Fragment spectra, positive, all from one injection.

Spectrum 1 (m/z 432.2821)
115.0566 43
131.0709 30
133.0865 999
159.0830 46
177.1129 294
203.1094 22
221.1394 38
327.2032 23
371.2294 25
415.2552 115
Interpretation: Nonaethylene glycol, OCCOCCOCCOCCOCCOCCOCCOCCOCCO; C18H38O10, [M+NH4]+. No standard was run. Class: Organooxygen compounds. Estimated probability 0.92. tR 2.4 min.
Peak formulas, by exact mass: 133.0865 C6H13O3+ (*CCOCCOCCO); 177.1129 C8H17O4+ (*CCOCCOCCOCCO); 415.2552 C18H39O10+ loss of NH3
Structure candidates for C18H38O10 [M+NH4]+, most likely first: Nonaethylene glycol, OCCOCCOCCOCCOCCOCCOCCOCCOCCO, p=92%; not listed, p=8%

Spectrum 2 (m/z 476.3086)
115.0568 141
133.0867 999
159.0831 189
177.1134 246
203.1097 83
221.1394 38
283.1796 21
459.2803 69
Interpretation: decaethylene glycol, OCCOCCOCCOCCOCCOCCOCCOCCOCCOCCO; C20H42O11, [M+NH4]+. No standard was run. Class: Organooxygen compounds. Estimated probability 0.91. tR 2.7 min.
Peak formulas, by exact mass: 133.0867 C6H13O3+ (*CCOCCOCCO); 177.1134 C8H17O4+ (*CCOCCOCCOCCO)
Structure candidates for C20H42O11 [M+NH4]+, most likely first: decaethylene glycol, OCCOCCOCCOCCOCCOCCOCCOCCOCCOCCO, p=91%; not listed, p=9%

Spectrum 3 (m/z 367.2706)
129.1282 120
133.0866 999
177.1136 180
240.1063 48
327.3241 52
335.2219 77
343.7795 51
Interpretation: Ion C18H39O7+, likely [M+H]+ of C18H38O7; structure open. Class: Organooxygen compounds. Estimated probability 0.97. tR 3.6 min.
Peak formulas, by exact mass: 129.1282 C8H17O+; 133.0866 C6H13O3+; 177.1136 C8H17O4+ loss of C10H22O3
Structure candidates for C18H38O7 [M+H]+, most likely first: CCCCCCOCCOCCOCCOCCOCCOCCO, p=34%; CCC(C)CCOCCOCCOCCOCCOCCOCCO, p=7%; not listed, p=59%

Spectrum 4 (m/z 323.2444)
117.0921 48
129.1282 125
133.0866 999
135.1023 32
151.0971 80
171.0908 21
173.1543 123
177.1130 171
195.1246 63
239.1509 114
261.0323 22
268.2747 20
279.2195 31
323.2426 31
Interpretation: Ion C16H35O6+, likely [M+H]+ of C16H34O6; structure open. Class: Organooxygen compounds. Estimated probability 0.98. tR 3.7 min.
Peak formulas, by exact mass: 117.0921 C6H13O2+; 129.1282 C8H17O+ loss of C8H18O5; 133.0866 C6H13O3+ loss of C10H22O3; 151.0971 C6H15O4+ loss of C10H20O2; 173.1543 C10H21O2+ loss of C6H14O4; 177.1130 C8H17O4+ loss of C8H18O2; 195.1246 C8H19O5+ loss of C8H16O; 239.1509 C10H23O6+ loss of C6H12; 323.2426 C16H35O6+ precursor
Structure candidates for C16H34O6 [M+H]+, most likely first: 2-[2-[2-[2-(2-hexoxyethoxy)ethoxy]ethoxy]ethoxy]ethanol, CCCCCCOCCOCCOCCOCCOCCO, p=30%; CCC(C)CCOCCOCCOCCOCCOCCO, p=20%; CC(C)CCCOCCOCCOCCOCCOCCO, p=6%; not listed, p=44%

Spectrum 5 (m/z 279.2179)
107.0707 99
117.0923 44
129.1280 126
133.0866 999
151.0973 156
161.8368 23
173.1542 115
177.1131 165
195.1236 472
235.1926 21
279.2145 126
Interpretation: Ion C14H31O5+, likely [M+H]+ of C14H30O5; structure open. Class: Organooxygen compounds. Estimated probability 0.97. tR 3.7 min.
Peak formulas, by exact mass: 107.0707 C4H11O3+ loss of C10H20O2; 117.0923 C6H13O2+ loss of C8H18O3; 129.1280 C8H17O+ loss of C6H14O4; 133.0866 C6H13O3+ loss of C8H18O2; 151.0973 C6H15O4+ loss of C8H16O; 173.1542 C10H21O2+ loss of C4H10O3; 177.1131 C8H17O4+ loss of C6H14O; 195.1236 C8H19O5+ loss of C6H12
Structure candidates for C14H30O5 [M+H]+, most likely first: 2-[2-[2-(2-hexoxyethoxy)ethoxy]ethoxy]ethanol, CCCCCCOCCOCCOCCOCCO (in silico), p=13%; 2-[2-[2-[2-(3-methylpentoxy)ethoxy]ethoxy]ethoxy]ethanol, CCC(C)CCOCCOCCOCCOCCO, p=6%; 2-[2-[2-[2-(4-methylpentoxy)ethoxy]ethoxy]ethoxy]ethanol, CC(C)CCCOCCOCCOCCOCCO, p=3%; not listed, p=78%

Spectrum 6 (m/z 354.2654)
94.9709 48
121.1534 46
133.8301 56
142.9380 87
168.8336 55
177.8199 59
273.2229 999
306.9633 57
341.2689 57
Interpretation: The ion is C20H36NO4+. Estimated probability 0.93. tR 4.0 min.
Peak formulas, by exact mass: 273.2229 C19H29O+ loss of CH7NO3

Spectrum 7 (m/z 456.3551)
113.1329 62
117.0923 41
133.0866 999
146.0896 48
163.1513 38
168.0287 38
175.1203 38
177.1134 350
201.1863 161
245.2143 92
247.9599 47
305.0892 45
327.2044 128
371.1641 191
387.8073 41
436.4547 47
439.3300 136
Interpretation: Ion C22H50NO8+, likely [M+NH4]+ of C22H46O8; structure open. Estimated probability 0.97. tR 4.6 min.
Peak formulas, by exact mass: 113.1329 C8H17+; 117.0923 C6H13O2+; 133.0866 C6H13O3+; 177.1134 C8H17O4+; 201.1863 C12H25O2+; 439.3300 C22H47O8+ loss of NH3
Structure candidates for C22H46O8 [M+NH4]+, most likely first: CCCCCCCCOCCOCCOCCOCCOCCOCCOCCO, p=30%; CCCCC(CC)COCCOCCOCCOCCOCCOCCOCCO, p=4%; not listed, p=66%

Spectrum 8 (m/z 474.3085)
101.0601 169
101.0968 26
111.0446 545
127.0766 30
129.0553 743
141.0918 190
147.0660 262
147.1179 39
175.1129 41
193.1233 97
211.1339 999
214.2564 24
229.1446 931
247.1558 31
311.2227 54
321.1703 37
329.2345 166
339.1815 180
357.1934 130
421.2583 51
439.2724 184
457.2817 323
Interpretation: The ion is C24H44NO8+. Estimated probability 0.97. tR 4.7 min.
Peak formulas, by exact mass: 101.0601 C5H9O2+; 111.0446 C6H7O2+; 129.0553 C6H9O3+; 141.0918 C8H13O2+; 147.0660 C6H11O4+; 175.1129 C12H15O+; 193.1233 C12H17O2+; 211.1339 C12H19O3+; 229.1446 C12H21O4+; 311.2227 C18H31O4+ loss of C6H13NO4; 329.2345 C18H33O5+ loss of C6H11NO3; 357.1934 C18H29O7+ loss of C6H15NO; 439.2724 C24H39O7+ loss of H2O + NH3; 457.2817 C24H41O8+ loss of NH3

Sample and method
Organism or sample type: Homo sapiens
Acquired on: LTQ Orbitrap Velos
Treatment: viral protein NSP7 plasmid
Time: 48 h
Material: cells
Strain: HEK293T
Title: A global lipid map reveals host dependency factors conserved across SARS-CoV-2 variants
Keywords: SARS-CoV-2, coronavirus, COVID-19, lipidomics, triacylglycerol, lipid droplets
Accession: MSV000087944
